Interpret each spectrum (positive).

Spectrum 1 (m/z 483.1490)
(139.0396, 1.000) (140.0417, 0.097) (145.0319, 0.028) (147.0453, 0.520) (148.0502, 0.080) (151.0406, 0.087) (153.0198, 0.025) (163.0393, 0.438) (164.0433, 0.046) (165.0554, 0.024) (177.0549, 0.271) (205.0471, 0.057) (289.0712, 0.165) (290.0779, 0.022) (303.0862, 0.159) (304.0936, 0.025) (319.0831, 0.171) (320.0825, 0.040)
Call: Ion C22H27O12+, likely [M+H]+ of C22H26O12; structure open. (p = 0.95). Eluted at 3.4 min.
Annotated peaks: 139.0396 C7H7O3+; 147.0453 C9H7O2+; 163.0393 C9H7O3+; 177.0549 C10H9O3+; 289.0712 C15H13O6+ loss of C7H14O6; 303.0862 C16H15O6+ loss of C6H12O6; 319.0831 C16H15O7+ loss of C6H12O5

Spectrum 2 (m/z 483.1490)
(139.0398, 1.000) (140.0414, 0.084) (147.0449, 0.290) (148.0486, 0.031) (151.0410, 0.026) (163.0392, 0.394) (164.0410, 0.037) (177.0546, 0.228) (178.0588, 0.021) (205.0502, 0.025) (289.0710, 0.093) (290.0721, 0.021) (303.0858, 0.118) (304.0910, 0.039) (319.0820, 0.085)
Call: Ion C22H27O12+, likely [M+H]+ of C22H26O12; structure open. Class: Flavonoids. (p = 0.95). Eluted at 3.5 min.
Annotated peaks: 139.0398 C7H7O3+; 147.0449 C9H7O2+; 163.0392 C9H7O3+; 177.0546 C10H9O3+; 289.0710 C15H13O6+ loss of C7H14O6; 303.0858 C16H15O6+ loss of C6H12O6; 319.0820 C16H15O7+ loss of C6H12O5

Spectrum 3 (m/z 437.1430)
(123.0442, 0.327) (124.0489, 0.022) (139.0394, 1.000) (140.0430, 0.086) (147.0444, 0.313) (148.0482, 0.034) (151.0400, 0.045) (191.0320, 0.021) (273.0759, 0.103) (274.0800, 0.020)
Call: Ion C21H25O10+, likely [M+H]+ of C21H24O10; structure open. Class: Flavonoids. (p = 0.93). Eluted at 3.9 min.
Annotated peaks: 123.0442 C7H7O2+; 139.0394 C7H7O3+; 147.0444 C9H7O2+; 151.0400 C8H7O3+; 273.0759 C15H13O5+ loss of C6H12O5

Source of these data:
Organism: Camellia sinensis
Material: green tea
Data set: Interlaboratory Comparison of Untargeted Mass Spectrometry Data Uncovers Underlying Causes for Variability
